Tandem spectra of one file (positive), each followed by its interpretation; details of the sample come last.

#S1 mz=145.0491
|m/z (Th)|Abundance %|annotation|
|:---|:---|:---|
|53.039|3||
|55.018|3||
|57.034|5|C3H5O+ (C3H4O3 lost)|
|60.044|5||
|69.033|3||
|71.049|26|C4H7O+ (C2H2O3 lost)|
|72.081|4||
|81.033|12|C5H5O+ (CH2O2 + H2O lost)|
|84.044|7||
|84.081|3||
|85.028|30|C4H5O2+ (C2H4O2 lost)|
|86.060|5||
|86.096|5||
|97.007|3||
|98.060|6||
|99.044|100|C5H7O2+ (CH2O2 lost)|
|100.047|4||
|100.075|5||
|100.112|7||
|110.060|3||
|117.070|5||
|118.065|25||
|121.966|3||
|122.019|72||
|126.055|4||
|127.039|27|C6H7O3+ (H2O lost)|
|128.070|7||
|145.050|25|C6H9O4+ precursor|
The ion is C6H9O4+. Observed at 104 s.

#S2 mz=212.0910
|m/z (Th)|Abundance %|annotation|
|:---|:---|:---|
|57.070|100|C4H9+|
|70.065|14|C4H8N+|
|81.070|5|C6H9+|
|85.065|15|C5H9O+|
|86.096|9||
|87.044|5|C4H7O2+|
|93.070|3||
|95.085|4|C7H11+|
|109.064|4||
|123.044|36|C7H7O2+ (C3H7NO2 lost)|
|125.059|9|C7H9O2+ (C3H5NO2 lost)|
|128.034|14|C5H6NO3+ (C5H8O lost)|
|135.044|3||
|137.059|4|C8H9O2+ (C2H5NO2 lost)|
|140.034|19|C6H6NO3+ (C4H8O lost)|
|151.074|6|C9H11O2+ (CH3NO2 lost)|
|152.070|7|C8H10NO2+ (C2H4O2 lost)|
|153.054|11|C8H9O3+ (C2H5NO lost)|
|156.065|10|C7H10NO3+ (C3H4O lost)|
|165.054|5|C9H9O3+ (CH5NO lost)|
|165.090|5||
|167.069|6|C9H11O3+ (CH3NO lost)|
|170.081|52|C8H12NO3+ (C2H2O lost)|
|193.083|5||
|194.080|9|C10H12NO3+ (H2O lost)|
|195.064|7||
|195.101|9||
|212.091|19|C10H14NO4+ precursor|
The ion is C10H14NO4+. Observed at 105 s.

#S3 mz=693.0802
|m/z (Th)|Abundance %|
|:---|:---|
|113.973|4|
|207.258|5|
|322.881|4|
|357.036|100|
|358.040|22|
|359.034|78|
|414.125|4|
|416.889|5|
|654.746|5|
No confident match or formula. Observed at 107 s.

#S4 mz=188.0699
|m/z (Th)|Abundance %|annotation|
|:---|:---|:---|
|57.070|16||
|69.033|15|C4H5O+|
|69.070|12||
|81.070|20||
|83.049|11|C5H7O+|
|83.085|9||
|85.028|10|C4H5O2+|
|86.096|26||
|97.065|17||
|97.101|15||
|101.071|9||
|102.055|9||
|113.963|10||
|118.065|14|C8H8N+ (C3H2O2 lost)|
|123.080|12||
|125.096|16||
|129.054|12||
|137.059|11||
|142.065|18|C10H8N+ (CH2O2 lost)|
|144.080|15|C10H10N+ (CO2 lost)|
|145.064|12|C10H9O+ (HNCO lost)|
|145.076|9||
|146.060|87|C9H8NO+ (C2H2O lost)|
|147.064|9||
|170.027|34||
|170.059|100|C11H8NO+ (H2O lost)|
|170.080|43||
|188.070|89|C11H10NO2+ precursor|
The ion is C11H10NO2+. May be an in-source fragment. Observed at 107 s.

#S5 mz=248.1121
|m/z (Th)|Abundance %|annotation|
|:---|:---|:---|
|71.013|5|C3H3O2+|
|72.081|3||
|85.028|4||
|86.096|100|C5H12N+|
|87.100|6||
|88.039|4||
|89.023|11|C3H5O3+|
|116.034|5|C4H6NO3+|
|120.080|9|C8H10N+|
|132.102|13|C6H14NO2+|
|134.081|4|C5H12NO3+|
|145.075|3||
|145.100|3||
|147.116|2||
|156.102|10|C8H14NO2+ (C2H4O4 lost)|
|157.102|2||
|159.117|2||
|185.132|3||
|202.107|35|C9H16NO4+ (CH2O2 lost)|
|203.109|2||
|212.073|4||
|213.127|6||
|221.080|3||
|224.926|3||
|230.103|2||
|230.165|4||
|231.064|2||
|231.137|3||
Ion C10H18NO6+, likely [M+H]+ of C10H17NO6; structure open. Likely class: Carboxylic acids and derivatives. Observed at 110 s.
Ranked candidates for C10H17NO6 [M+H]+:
CCC(C)C(NC(=O)CC(O)C(=O)O)C(=O)O 0.37
other 0.63

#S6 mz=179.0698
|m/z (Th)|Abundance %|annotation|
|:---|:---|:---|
|56.965|2||
|57.070|5||
|58.065|2||
|91.054|3||
|94.065|2||
|105.070|10|C8H9+ (C2H2O3 lost)|
|109.064|3||
|119.049|6|C8H7O+ (C2H4O2 lost)|
|120.044|10||
|121.064|7|C8H9O+ (C2H2O2 lost)|
|124.039|3||
|132.044|3||
|132.080|8||
|133.064|49|C9H9O+ (CH2O2 lost)|
|134.068|3||
|137.059|4|C8H9O2+ (C2H2O lost)|
|138.054|3||
|138.091|3||
|149.059|100|C9H9O2+ (CH2O lost)|
|150.063|7||
|150.091|3||
|151.075|2||
|157.057|2||
|160.075|21||
|161.059|10|C10H9O2+ (H2O lost)|
|161.078|4||
|162.053|3||
|179.069|10|C10H11O3+ precursor|
Ion C10H11O3+, likely [M+H]+ of C10H10O3; structure open. Observed at 111 s.

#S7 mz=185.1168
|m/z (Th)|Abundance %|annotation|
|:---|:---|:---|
|57.070|9|C4H9+|
|67.054|25|C5H7+|
|79.054|16|C6H7+|
|81.070|100|C6H9+|
|82.073|4||
|84.959|6||
|85.028|7|C4H5O2+|
|86.096|4||
|93.070|21|C7H9+ (C3H8O3 lost)|
|95.085|7|C7H11+ (C3H6O3 lost)|
|97.065|6|C6H9O+ (C4H8O2 lost)|
|102.055|7||
|102.091|8||
|121.101|90|C9H13+ (CH2O2 + H2O lost)|
|122.104|6||
|123.116|29|C9H15+ (CH2O3 lost)|
|125.059|25|C7H9O2+ (C3H8O lost)|
|126.063|5||
|131.085|5|C10H11+ (3 H2O lost)|
|139.075|19|C8H11O2+ (C2H6O lost)|
|139.111|8|C9H15O+ (CH2O2 lost)|
|140.079|5||
|149.096|19|C10H13O+ (2 H2O lost)|
|157.064|12||
|166.086|5||
|167.070|11||
|167.106|56|C10H15O2+ (H2O lost)|
|185.116|70|C10H17O3+ precursor|
Ion C10H17O3+, likely [M+H]+ of C10H16O3; structure open. Observed at 112 s.

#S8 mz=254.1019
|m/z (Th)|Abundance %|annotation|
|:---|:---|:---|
|67.054|6|C5H7+|
|69.070|6|C5H9+|
|83.085|5|C6H11+|
|87.044|6|C4H7O2+|
|94.065|6|C6H8N+|
|95.085|7|C7H11+|
|100.075|6|C5H10NO+|
|120.080|7|C8H10N+|
|122.060|13|C7H8NO+|
|134.096|6|C9H12N+|
|149.060|5|C9H9O2+|
|162.091|8|C10H12NO+ (C2H4O4 lost)|
|166.049|19|C8H8NO3+ (C4H8O2 lost)|
|172.075|11|C11H10NO+ (CH6O4 lost)|
|176.069|5||
|177.102|6||
|180.101|21|C10H14NO2+ (C2H2O3 lost)|
|189.090|7||
|190.086|33|C11H12NO2+ (CH2O2 + H2O lost)|
|198.112|5|C10H16NO3+ (C2O2 lost)|
|200.070|7|C12H10NO2+ (3 H2O lost)|
|208.096|21|C11H14NO3+ (CH2O2 lost)|
|209.129|6||
|218.081|100|C12H12NO3+ (2 H2O lost)|
|219.084|6||
|235.093|13||
|236.093|9||
|254.100|31|C12H16NO5+ precursor|
The ion is C12H16NO5+. Observed at 113 s.

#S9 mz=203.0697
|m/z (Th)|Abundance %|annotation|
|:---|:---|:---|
|60.044|6||
|86.096|2||
|121.101|2||
|129.070|4||
|157.064|24|C11H9O+ (CH2O2 lost)|
|185.059|100|C12H9O2+ (H2O lost)|
|186.063|7||
|203.070|23|C12H11O3+ precursor|
The ion is C12H11O3+. Observed at 117 s.

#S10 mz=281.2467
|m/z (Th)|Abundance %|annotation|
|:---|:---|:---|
|55.054|38|C4H7+|
|57.070|41|C4H9+|
|67.054|27|C5H7+|
|69.070|100|C5H9+|
|71.085|26|C5H11+|
|81.070|62|C6H9+|
|83.085|97|C6H11+|
|93.070|23|C7H9+|
|95.085|70|C7H11+|
|97.101|92|C7H13+|
|107.085|25|C8H11+|
|109.101|49|C8H13+|
|111.117|45|C8H15+|
|119.085|23|C9H11+|
|121.101|29|C9H13+|
|123.116|27|C9H15+|
|133.101|45|C10H13+|
|135.116|29|C10H15+|
|136.075|25||
|147.116|32|C11H15+|
|149.132|23|C11H17+|
|153.065|26||
|161.132|30||
|221.078|48||
|235.107|25||
|245.226|71|C18H29+ (2 H2O lost)|
|258.091|27||
|263.236|52|C18H31O+ (H2O lost)|
The ion is C18H33O2+. Likely class: Fatty Acyls. Observed at 119 s.

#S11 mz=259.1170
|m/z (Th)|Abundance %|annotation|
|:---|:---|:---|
|55.018|8|C3H3O+|
|107.085|11|C8H11+|
|111.044|8|C6H7O2+|
|119.085|8|C9H11+|
|120.081|9||
|135.080|100|C9H11O+|
|137.096|24|C9H13O+|
|145.064|9|C10H9O+|
|147.080|17|C10H11O+|
|149.096|23|C10H13O+|
|153.054|13|C8H9O3+|
|153.091|25|C9H13O2+|
|163.075|86|C10H11O2+ (C2H8O4 lost)|
|165.090|28||
|167.106|24|C10H15O2+ (C2H4O4 lost)|
|175.075|10|C11H11O2+ (CH8O4 lost)|
|177.090|9|C11H13O2+ (CH6O4 lost)|
|181.085|41|C10H13O3+ (C2H6O3 lost)|
|191.070|22|C11H11O3+ (CH8O3 lost)|
|193.086|25|C11H13O3+ (CH6O3 lost)|
|195.101|87|C11H15O3+ (CH2O2 + H2O lost)|
|203.070|25||
|209.081|15|C11H13O4+ (CH6O2 lost)|
|213.111|13|C11H17O4+ (CH2O2 lost)|
|223.028|9||
|223.096|17|C12H15O4+ (2 H2O lost)|
|231.065|58||
|241.106|39|C12H17O5+ (H2O lost)|
Ion C12H19O6+, likely [M+H]+ of C12H18O6; structure open. Observed at 120 s.

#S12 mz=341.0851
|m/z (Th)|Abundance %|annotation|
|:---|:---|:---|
|70.065|11||
|86.096|10||
|116.070|15||
|177.055|10|C10H9O3+|
|177.090|11|C11H13O2+|
|187.074|10|C12H11O2+|
|189.090|16|C12H13O2+|
|191.070|18|C11H11O3+|
|193.049|43|C10H9O4+|
|203.070|15|C12H11O3+|
|204.078|30|C12H12O3+•|
|205.049|22|C11H9O4+|
|205.085|65|C12H13O3+|
|215.070|44|C13H11O3+|
|217.085|79|C13H13O3+|
|221.044|79|C11H9O5+|
|231.064|20|C13H11O4+|
|233.080|93|C13H13O4+|
|243.064|18|C14H11O4+ (CH6O5 lost)|
|249.039|100|C12H9O6+ (C3H8O3 lost)|
|259.059|35|C14H11O5+ (CH6O4 lost)|
|261.075|34|C14H13O5+ (CH4O4 lost)|
|277.070|33|C14H13O6+ (CH2O2 + H2O lost)|
|279.085|30|C14H15O6+ (CH2O3 lost)|
|295.080|20|C14H15O7+ (CH2O2 lost)|
|298.273|11||
|305.064|14|C15H13O7+ (2 H2O lost)|
|323.074|14|C15H15O8+ (H2O lost)|
Best formula C15H16O9 as [M+H]+; not identified further. Observed at 121 s.

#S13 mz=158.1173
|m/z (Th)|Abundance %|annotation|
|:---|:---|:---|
|55.054|8|C4H7+|
|55.935|8||
|69.033|7|C4H5O+ (C4H11NO lost)|
|69.070|13|C5H9+ (C3H7NO2 lost)|
|70.065|7|C4H8N+ (C4H8O2 lost)|
|72.081|5|C4H10N+ (C4H6O2 lost)|
|81.070|6|C6H9+ (C2H7NO2 lost)|
|86.096|12|C5H12N+ (C3H4O2 lost)|
|95.085|25|C7H11+ (CH5NO2 lost)|
|97.007|6||
|97.065|10|C6H9O+ (C2H7NO lost)|
|97.101|6|C7H13+ (CH3NO2 lost)|
|98.060|6|C5H8NO+ (C3H8O lost)|
|98.096|6|C6H12N+ (C2H4O2 lost)|
|99.044|9|C5H7O2+ (C3H9N lost)|
|106.992|6||
|112.075|9|C6H10NO+ (C2H6O lost)|
|112.112|5|C7H14N+ (CH2O2 lost)|
|113.059|7|C6H9O2+ (C2H7N lost)|
|117.959|5||
|123.080|4|C8H11O+ (H2O + NH3 lost)|
|125.002|21||
|128.950|10||
|140.070|5||
|140.107|10|C8H14NO+ (H2O lost)|
|146.961|9||
|153.955|6||
|158.117|100|C8H16NO2+ precursor|
The ion is C8H16NO2+. Observed at 123 s.

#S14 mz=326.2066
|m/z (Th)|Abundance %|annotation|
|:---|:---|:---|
|84.081|48|C5H10N+|
|86.096|24|C5H12N+|
|130.086|9|C6H12NO2+|
|152.107|4|C9H14NO+|
|169.133|4||
|180.101|3||
|197.128|6|C10H17N2O2+|
|263.175|96|C15H23N2O2+ (CH5NO2 lost)|
|264.178|9||
|265.190|6|C15H25N2O2+ (CH3NO2 lost)|
|281.185|3||
|282.217|12|C15H28N3O2+ (CO2 lost)|
|308.196|4|C16H26N3O3+ (H2O lost)|
|326.206|100|C16H28N3O4+ precursor|
The ion is C16H28N3O4+. Observed at 124 s.

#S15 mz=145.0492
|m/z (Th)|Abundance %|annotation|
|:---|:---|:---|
|53.039|4|C4H5+ (C2H4O4 lost)|
|57.034|4|C3H5O+ (C3H4O3 lost)|
|60.045|5||
|71.049|24|C4H7O+ (C2H2O3 lost)|
|72.081|4||
|81.014|3||
|81.033|10|C5H5O+ (CH2O2 + H2O lost)|
|84.044|6||
|85.028|25|C4H5O2+ (C2H4O2 lost)|
|86.060|4||
|86.096|3||
|97.007|4||
|98.060|6||
|98.096|3||
|99.044|100|C5H7O2+ (CH2O2 lost)|
|100.047|5||
|100.075|4||
|100.112|7||
|101.023|4||
|110.060|3||
|117.070|7||
|118.065|23||
|121.966|3||
|122.019|84||
|126.054|4||
|127.039|27|C6H7O3+ (H2O lost)|
|128.071|6||
|145.050|24|C6H9O4+ precursor|
The ion is C6H9O4+. Observed at 126 s.

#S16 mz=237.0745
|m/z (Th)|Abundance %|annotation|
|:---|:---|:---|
|69.033|7|C4H5O+|
|79.054|15|C6H7+|
|81.070|9|C6H9+|
|87.044|6|C4H7O2+|
|95.085|7||
|97.065|7|C6H9O+|
|135.080|6|C9H11O+|
|137.059|8|C8H9O2+|
|137.070|9||
|139.039|10|C7H7O3+ (C5H6O2 lost)|
|145.101|6||
|149.059|11|C9H9O2+ (C3H4O3 lost)|
|151.039|18|C8H7O3+ (C4H6O2 lost)|
|153.054|7|C8H9O3+ (C4H4O2 lost)|
|163.075|7|C10H11O2+ (C2H2O3 lost)|
|173.059|13|C11H9O2+ (CH2O2 + H2O lost)|
|173.095|10||
|177.018|10|C9H5O4+ (C3H8O lost)|
|177.054|11|C10H9O3+ (C2H4O2 lost)|
|191.070|20|C11H11O3+ (CH2O2 lost)|
|191.104|10||
|192.102|8||
|196.095|11||
|197.080|18||
|201.054|10|C12H9O3+ (2 H2O lost)|
|218.087|11||
|219.064|100|C12H11O4+ (H2O lost)|
|237.074|77|C12H13O5+ precursor|
Ion C12H13O5+, likely [M+H]+ of C12H12O5; structure open. Observed at 128 s.

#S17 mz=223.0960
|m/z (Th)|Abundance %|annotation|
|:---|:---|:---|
|58.066|5||
|75.045|12|C3H7O2+|
|107.049|6|C7H7O+|
|111.044|5|C6H7O2+|
|113.963|11||
|119.049|8|C8H7O+|
|119.061|4||
|120.064|6||
|131.085|4|C10H11+ (C2H4O4 lost)|
|131.974|6||
|135.044|15|C8H7O2+ (C4H8O2 lost)|
|139.058|6||
|141.958|10||
|145.064|11|C10H9O+ (C2H6O3 lost)|
|147.044|12|C9H7O2+ (C3H8O2 lost)|
|149.023|36|C8H5O3+ (C4H10O lost)|
|149.059|65|C9H9O2+ (C3H6O2 lost)|
|159.080|12|C11H11O+ (CH2O2 + H2O lost)|
|159.969|17||
|161.059|5|C10H9O2+ (C2H6O2 lost)|
|163.075|6|C10H11O2+ (C2H4O2 lost)|
|178.086|8||
|178.122|5||
|181.085|10|C10H13O3+ (C2H2O lost)|
|187.075|27|C12H11O2+ (2 H2O lost)|
|205.085|100|C12H13O3+ (H2O lost)|
|206.087|6||
|223.093|19||
The ion is C12H15O4+. Observed at 130 s.

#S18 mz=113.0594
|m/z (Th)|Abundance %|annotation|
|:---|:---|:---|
|53.002|3|C3HO+ (C3H8O lost)|
|55.018|1||
|57.034|2||
|67.054|12|C5H7+ (CH2O2 lost)|
|68.049|13||
|69.033|65|C4H5O+ (C2H4O lost)|
|69.070|5|C5H9+ (CO2 lost)|
|70.029|11||
|70.037|2||
|70.065|4||
|71.049|9|C4H7O+ (C2H2O lost)|
|72.081|2||
|72.937|17||
|79.054|4||
|84.044|2||
|85.065|4|C5H9O+ (CO lost)|
|86.060|2||
|90.947|10||
|95.013|6||
|95.049|7|C6H7O+ (H2O lost)|
|95.060|2||
|95.085|2||
|96.008|7||
|96.044|2||
|96.081|6||
|97.065|1||
|108.958|4||
|113.059|100|C6H9O2+ precursor|
The ion is C6H9O2+. Observed at 131 s.
Ranked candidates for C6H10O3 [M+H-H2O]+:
(Hydroxyethyl)methacrylate, C=C(C)C(=O)OCCO 0.14
other 0.86

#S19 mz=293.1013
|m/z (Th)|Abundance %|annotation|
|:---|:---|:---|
|69.033|3|C4H5O+|
|95.085|2||
|191.106|2|C12H15O2+|
|197.059|3|C13H9O2+ (C2H8O4 lost)|
|198.067|3||
|201.091|8|C13H13O2+ (C2H4O4 lost)|
|203.106|3|C13H15O2+ (C2H2O4 lost)|
|211.075|4|C14H11O2+ (CH6O4 lost)|
|213.090|5|C14H13O2+ (CH4O4 lost)|
|215.069|2|C13H11O3+ (C2H6O3 lost)|
|225.054|2|C14H9O3+ (CH8O3 lost)|
|229.085|23|C14H13O3+ (CH2O2 + H2O lost)|
|230.089|2||
|231.101|5|C14H15O3+ (CH2O3 lost)|
|239.070|6|C15H11O3+ (3 H2O lost)|
|243.064|2||
|247.097|2||
|257.080|100|C15H13O4+ (2 H2O lost)|
|258.084|9||
|270.041|4||
|275.091|37|C15H15O5+ (H2O lost)|
|276.094|3||
|288.052|5||
|293.100|7|C15H17O6+ precursor|
Level 3: C15H16O6 | [M+H]+ | Altenuene or isomer | COc1cc(O)c2c(c1)C1=CC(O)C(O)CC1(C)OC2=O. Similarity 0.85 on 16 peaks. Observed at 132 s.

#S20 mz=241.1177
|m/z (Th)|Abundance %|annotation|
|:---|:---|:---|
|93.070|3|C7H9+|
|100.039|3|C4H6NO2+|
|135.080|16|C9H11O+|
|136.112|6|C9H14N+|
|137.096|5|C9H13O+|
|142.050|8|C6H8NO3+ (C5H9NO lost)|
|142.086|3|C7H12NO2+ (C4H5NO2 lost)|
|149.096|3|C10H13O+ (CH4N2O3 lost)|
|150.091|3|C9H12NO+ (C2H5NO3 lost)|
|153.090|4|C9H13O2+ (C2H4N2O2 lost)|
|162.054|4|C9H8NO2+ (C2H9NO2 lost)|
|163.075|7|C10H11O2+ (CH6N2O2 lost)|
|166.085|6|C9H12NO2+ (C2H5NO2 lost)|
|167.070|3|C9H11O3+ (C2H6N2O lost)|
|167.106|3|C10H15O2+ (CH2N2O2 lost)|
|168.101|5|C9H14NO2+ (C2H3NO2 lost)|
|181.085|6|C10H13O3+ (CH4N2O lost)|
|184.096|20|C9H14NO3+ (C2H3NO lost)|
|195.099|4||
|195.115|13||
|196.096|46|C10H14NO3+ (CH3NO lost)|
|197.128|4|C10H17N2O2+ (CO2 lost)|
|198.063|5|C8H10N2O4+•|
|198.112|5|C10H16NO3+ (HNCO lost)|
|199.115|17||
|213.123|15|C10H17N2O3+ (CO lost)|
|224.091|22|C11H14NO4+ (NH3 lost)|
|241.118|100|C11H17N2O4+ precursor|
The ion is C11H17N2O4+. Observed at 133 s.

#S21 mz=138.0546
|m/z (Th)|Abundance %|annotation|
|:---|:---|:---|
|53.039|4||
|56.965|4||
|67.054|3||
|79.054|3||
|81.070|3||
|83.049|4||
|91.054|3||
|92.049|3||
|93.070|6||
|95.049|3||
|95.085|2||
|97.065|5||
|109.028|14|C6H5O2+ (CH3N lost)|
|110.031|3||
|110.060|5|C6H8NO+ (CO lost)|
|111.044|4|C6H7O2+ (HCN lost)|
|111.080|2||
|120.044|100|C7H6NO+ (H2O lost)|
|121.028|3||
|121.039|3||
|121.048|6||
|127.039|10||
|128.042|2||
|138.055|25|C7H8NO2+ precursor|
The ion is C7H8NO2+. Observed at 134 s.

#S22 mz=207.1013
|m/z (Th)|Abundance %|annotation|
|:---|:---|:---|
|84.960|10||
|102.970|3||
|105.070|4||
|107.049|2||
|120.081|18||
|124.073|2||
|133.065|34|C9H9O+ (C3H6O2 lost)|
|133.101|2||
|135.044|100|C8H7O2+ (C4H8O lost)|
|136.047|5||
|143.085|5|C11H11+ (CH2O2 + H2O lost)|
|143.997|6||
|145.064|9|C10H9O+ (C2H6O2 lost)|
|147.044|2||
|147.080|6|C10H11O+ (C2H4O2 lost)|
|159.080|2||
|161.096|23|C11H13O+ (CH2O2 lost)|
|162.090|8||
|171.080|11|C12H11O+ (2 H2O lost)|
|189.090|11|C12H13O2+ (H2O lost)|
|207.100|8|C12H15O3+ precursor|
Precursor ion composition C12H15O3+; no structure assigned. Observed at 134 s.

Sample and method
Species: Alternaria
MS platform: Q Exactive
Study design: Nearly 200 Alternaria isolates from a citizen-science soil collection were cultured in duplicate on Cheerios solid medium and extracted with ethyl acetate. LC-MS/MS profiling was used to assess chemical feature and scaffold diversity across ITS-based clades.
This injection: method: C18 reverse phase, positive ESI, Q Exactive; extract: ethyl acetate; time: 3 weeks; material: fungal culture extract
Study: Chemical and Genetic Fungal Diversity
Keywords: LCMS, ALTERNARIA
